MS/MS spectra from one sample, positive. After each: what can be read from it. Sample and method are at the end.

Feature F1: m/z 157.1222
'95.0491': 1000 [C6H7O+]
'53.0389': 532 [C4H5+]
'50.0155': 477 [C4H2+•]
'51.0233': 398 [C4H3+]
'141.0004': 253
'105.0446': 185
'97.0077': 177
'69.0699': 162 [C5H9+]
'77.0386': 138 [C6H5+]
'125.0024': 91
'53.0026': 62 [C3HO+]
'55.0546': 47 [C4H7+]
'106.9918': 46
'65.0024': 22
'81.0335': 21
'111.1169': 19
'139.1123': 14
'55.0182': 13
'78.9967': 12
Call: Likely formula C9H16O2 ([M+H]+, ion C9H17O2+). Retention time: 7.6 min.

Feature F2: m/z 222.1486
'204.1384': 1000 [C13H18NO+]
'162.1276': 801 [C11H16N+]
'222.1487': 403 [C13H20NO2+ (precursor)]
'164.1073': 394 [C10H14NO+]
'121.0883': 327 [C8H11N+•]
'95.0491': 271 [C6H7O+]
'160.1119': 270 [C11H14N+]
'51.0234': 230 [C4H3+]
'205.1417': 98
'163.1309': 82
'91.9236': 63
'198.1531': 55
'81.0564': 44
Call: Ion formula C13H20NO2+; adduct and structure open. Retention time: 4.2 min.

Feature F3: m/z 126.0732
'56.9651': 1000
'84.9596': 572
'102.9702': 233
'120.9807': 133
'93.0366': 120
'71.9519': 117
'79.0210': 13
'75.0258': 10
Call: Not annotated. Retention time: 7.1 min.

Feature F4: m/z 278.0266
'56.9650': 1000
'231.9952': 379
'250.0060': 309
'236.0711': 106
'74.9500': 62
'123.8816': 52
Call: Unknown. Retention time: 4.5 min.

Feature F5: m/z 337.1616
'337.1619': 1000 [C16H26NaO6+ (precursor)]
'223.0943': 160 [C10H16NaO4+]
'125.0209': 143 [C4H6NaO3+]
'123.0413': 75 [C5H8NaO2+]
'237.1091': 38 [C11H18NaO4+]
'163.0721': 31 [C8H12NaO2+]
'56.9651': 28
'181.7922': 23
'93.8633': 22
'74.0303': 20
'100.9627': 20
'64.0856': 19
'106.1068': 19
'60.9991': 18
'50.9133': 16
Call: Likely formula C16H26O6 ([M+Na]+, ion C16H26NaO6+). Retention time: 7.5 min.

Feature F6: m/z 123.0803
'95.0491': 1000 [C6H7O+]
'123.0804': 463 [C8H11O+ (precursor)]
'53.0389': 326 [C4H5+]
'51.0233': 321 [C4H3+]
'56.9651': 274
'50.0155': 273 [C4H2+•]
'67.0543': 170 [C5H7+]
'79.0544': 74 [C6H7+]
'77.0385': 68 [C6H5+]
'81.0700': 59 [C6H9+]
'53.0025': 53 [C3HO+]
'92.9944': 45
'96.0526': 44
'96.0445': 44
'105.0444': 43
'55.0181': 43 [C3H3O+]
Call: Ion formula C8H11O+; adduct and structure open. Retention time: 5.7 min.

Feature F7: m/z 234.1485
'234.1486': 1000 [C14H20NO2+ (precursor)]
'188.1438': 265 [C13H18N+]
'159.1042': 244 [C11H13N+•]
'56.9651': 215
'51.0234': 185 [C4H3+]
'160.1116': 110 [C11H14N+]
'95.0492': 87 [C6H7O+]
'121.0891': 86 [C8H11N+•]
'158.0955': 57 [C11H12N+]
'144.0808': 49 [C10H10N+]
'167.0965': 49
'84.9597': 47
'146.0967': 41 [C10H12N+]
'65.0904': 40
'55.9886': 39
'53.0391': 37 [C4H5+]
Call: Ion formula C14H20NO2+; adduct and structure open. Retention time: 5.0 min.

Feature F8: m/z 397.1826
'397.1809': 1000 [C18H30NaO8+ (precursor)]
'209.0782': 329 [C9H14NaO4+]
'123.0415': 280 [C5H8NaO2+]
'137.0573': 231 [C6H10NaO2+]
'267.1208': 228 [C12H20NaO5+]
'121.0625': 191 [C6H10NaO+]
'207.0992': 177 [C10H16NaO3+]
'56.9651': 97
'179.1039': 88 [C9H16NaO2+]
'323.1467': 87 [C15H24NaO6+]
'165.0527': 42 [C7H10NaO3+]
'193.0836': 38 [C9H14NaO3+]
'91.9238': 32
'181.0824': 28 [C8H14NaO3+]
'272.2643': 23
'95.0714': 22
'55.0546': 21 [C4H7+]
'195.9418': 21
'308.7642': 21
'318.3215': 21
'54.9405': 19
Call: Likely formula C18H30O8 ([M+Na]+, ion C18H30NaO8+). Retention time: 8.1 min.

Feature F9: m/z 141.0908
'95.0491': 1000 [C6H7O+]
'51.0233': 996 [C4H3+]
'53.0389': 715 [C4H5+]
'50.0155': 686 [C4H2+•]
'55.9347': 630
'72.9371': 595
'56.9425': 417
'99.0807': 274 [C6H11O+]
'113.9637': 242
'90.9478': 224
'116.9662': 204
'53.0025': 179 [C3HO+]
'56.9651': 174
'105.0446': 166
'123.0805': 144 [C8H11O+]
'77.0385': 87 [C6H5+]
'131.9740': 87
'65.0024': 81 [C4HO+]
'74.0965': 72
'95.0857': 68 [C7H11+]
'63.9424': 61
'55.0544': 60 [C4H7+]
'96.0525': 47
'52.0267': 46
'91.9240': 41
'67.0543': 38
'54.0423': 36
'64.9422': 34
'66.9297': 32
Call: Ion formula C8H13O2+; adduct and structure open. Retention time: 4.4 min.

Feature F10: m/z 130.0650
'130.0651': 1000 [C9H8N+ (precursor)]
'50.0155': 286 [C4H2+•]
'95.0492': 282
'53.0389': 215 [C4H5+]
'103.0544': 154 [C8H7+]
'97.0075': 138
'51.0234': 129 [C4H3+]
'56.9651': 103
'55.9347': 59
'53.0026': 38
'60.9580': 30
'105.0445': 24
'74.0153': 22
'65.0022': 22
'88.9523': 21
'72.9371': 20
'95.0100': 20
'66.0100': 19
'71.9294': 17
'61.0076': 17
'52.0187': 16
Call: Ion formula C9H8N+; adduct and structure open. Retention time: 4.5 min.

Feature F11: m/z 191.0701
'131.0492': 1000 [C9H7O+]
'51.0233': 547 [C4H3+]
'103.0543': 347 [C8H7+]
'50.0155': 288 [C4H2+•]
'191.0698': 173 [C11H11O3+ (precursor)]
'79.0541': 171 [C6H7+]
'145.0646': 164 [C10H9O+]
'117.0697': 135 [C9H9+]
'107.0493': 98 [C7H7O+]
'116.9660': 75
'56.9652': 63
'95.0493': 58 [C6H7O+]
'63.9425': 57
'132.0520': 35
'115.0543': 35
'53.0389': 33
'53.0025': 28
'74.9997': 22
'74.0152': 22
'91.0542': 20
'65.0384': 16
'167.9770': 14
'62.0153': 13
'86.8661': 13
'68.9537': 12
Call: Ion formula C11H11O3+; adduct and structure open. Retention time: 6.5 min.

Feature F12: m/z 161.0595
'95.0491': 1000 [C6H7O+]
'50.0155': 956 [C4H2+•]
'105.0336': 748 [C7H5O+]
'53.0389': 630 [C4H5+]
'51.0233': 588 [C4H3+]
'161.0597': 355 [C10H9O2+ (precursor)]
'133.0648': 334 [C9H9O+]
'56.9651': 311
'105.0447': 240
'55.9347': 108
'115.0540': 108 [C9H7+]
'77.0385': 72 [C6H5+]
'115.9699': 64
'142.9958': 62
'105.0698': 59 [C8H9+]
'61.9473': 53
'87.8991': 51
Call: Ion formula C10H9O2+; adduct and structure open. Retention time: 7.2 min.

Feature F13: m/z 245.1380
'55.0546': 1000 [C4H7+]
'245.1383': 469 [C12H21O5+ (precursor)]
'189.1119': 380 [C9H17O4+]
'97.1014': 285 [C7H13+]
'125.0958': 261 [C8H13O+]
'56.9651': 120
'57.0339': 110 [C3H5O+]
'83.0854': 102 [C6H11+]
'67.0543': 100 [C5H7+]
'69.0700': 84 [C5H9+]
'227.1267': 84 [C12H19O4+]
'55.0182': 77 [C3H3O+]
'79.0545': 69 [C6H7+]
'91.9240': 62
'53.0027': 51 [C3HO+]
'53.0387': 50 [C4H5+]
'105.0113': 48
Call: Ion formula C12H21O5+; adduct and structure open. Retention time: 6.6 min.

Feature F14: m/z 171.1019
'55.0545': 1000 [C4H7+]
'72.0444': 232
'97.1010': 166 [C7H13+]
'83.0855': 159 [C6H11+]
'89.0708': 123
'55.9347': 110
'55.0182': 96 [C3H3O+]
'69.0699': 48 [C5H9+]
'67.0543': 46 [C5H7+]
'53.0026': 40
'111.0802': 39
'56.9650': 37
'81.0699': 36
'148.9771': 34
'71.9295': 31
'107.0857': 25
'59.0492': 22
'112.0388': 22
'97.0072': 21
'125.9609': 20
'95.0489': 20
'53.0389': 19
Call: Ion formula probably C9H15O3+. Retention time: 6.9 min.

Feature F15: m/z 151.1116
'67.0543': 1000 [C5H7+]
'91.0542': 988 [C7H7+]
'107.0856': 829 [C8H11+]
'151.1118': 762 [C10H15O+ (precursor)]
'133.1013': 736 [C10H13+]
'79.0542': 642 [C6H7+]
'81.0698': 578 [C6H9+]
'105.0696': 527 [C8H9+]
'53.0026': 469 [C3HO+]
'95.0491': 431 [C6H7O+]
'65.0387': 411 [C5H5+]
'109.1011': 390 [C8H13+]
'93.0700': 361 [C7H9+]
'50.0155': 349 [C4H2+•]
'53.0389': 316 [C4H5+]
'55.0546': 310 [C4H7+]
'51.0233': 281 [C4H3+]
'97.0075': 275
'128.0195': 248
'56.9651': 236
'105.0033': 205
'67.9350': 186
'100.0239': 170
'109.0649': 157 [C7H9O+]
'55.0183': 103 [C3H3O+]
'95.0855': 101 [C7H11+]
'51.9403': 97
'83.0491': 88 [C5H7O+]
'57.0702': 71 [C4H9+]
'92.0577': 71
'57.9349': 65
'69.0339': 61 [C4H5O+]
'118.0345': 61
'63.9424': 56
'80.0575': 55
'91.9220': 53
Call: Likely formula C10H14O ([M+H]+, ion C10H15O+). Retention time: 8.3 min.

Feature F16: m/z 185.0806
'123.0803': 1000 [C8H11O+]
'55.0545': 718 [C4H7+]
'93.0699': 701 [C7H9+]
'121.0649': 494 [C8H9O+]
'56.9651': 469
'50.0155': 424 [C4H2+•]
'53.0389': 361 [C4H5+]
'91.0540': 207 [C7H7+]
'51.0233': 195 [C4H3+]
'79.0542': 182 [C6H7+]
'139.0754': 181 [C8H11O2+]
'57.0701': 177 [C4H9+]
'95.0854': 172 [C7H11+]
'167.0702': 168 [C9H11O3+]
'95.0490': 154 [C6H7O+]
'53.0024': 143 [C3HO+]
'69.0699': 139 [C5H9+]
'55.0181': 125 [C3H3O+]
'67.0544': 118 [C5H7+]
'55.9348': 114
'81.0698': 101 [C6H9+]
'65.0389': 97 [C5H5+]
'138.0487': 94
'110.0429': 80
'114.9232': 79
'54.0383': 75
Call: Likely formula C9H12O4 ([M+H]+, ion C9H13O4+). Retention time: 5.3 min.

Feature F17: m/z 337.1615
'337.1624': 1000 [C16H26NaO6+ (precursor)]
'125.0209': 204 [C4H6NaO3+]
'123.0417': 129 [C5H8NaO2+]
'56.9651': 111
'175.1096': 50 [C10H16NaO+]
'179.0680': 37 [C8H12NaO3+]
'165.0526': 36 [C7H10NaO3+]
'223.0944': 32 [C10H16NaO4+]
'277.1438': 29 [C16H21O4+]
'123.0808': 29 [C8H11O+]
'79.0543': 29 [C6H7+]
'136.9822': 28
'293.2359': 25
'80.0232': 25
'143.8678': 25
'159.8305': 22
'53.8948': 22
'55.0546': 21 [C4H7+]
'72.8846': 20
Call: Likely formula C16H26O6 ([M+Na]+, ion C16H26NaO6+). Retention time: 7.9 min.

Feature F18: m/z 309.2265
'59.0494': 1000 [C3H7O+]
'117.0909': 138 [C6H13O2+]
'56.9650': 71
'57.0336': 39
'110.9510': 34
Call: Likely formula C15H32O6 ([M+H]+, ion C15H33O6+). Likely class: Organooxygen compounds. Retention time: 7.1 min.
Chance of each structure for C15H32O6 [M+H]+: PPG (5), CC(O)COC(C)COC(C)COC(C)COC(C)CO: 28%; CC(O)COCC(C)OC(C)COCC(C)OC(C)CO: 8%; CC(O)COC(C)COCC(C)OCC(C)OCC(C)O: 4%; OCCCOCCCOCCCOCCCOCCCO: 3%; none of these: 57%

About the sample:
Sample origin: Homo sapiens
Mass spectrometer: Q Exactive
Material: plasma
Clinical group: first episode psychosis
Data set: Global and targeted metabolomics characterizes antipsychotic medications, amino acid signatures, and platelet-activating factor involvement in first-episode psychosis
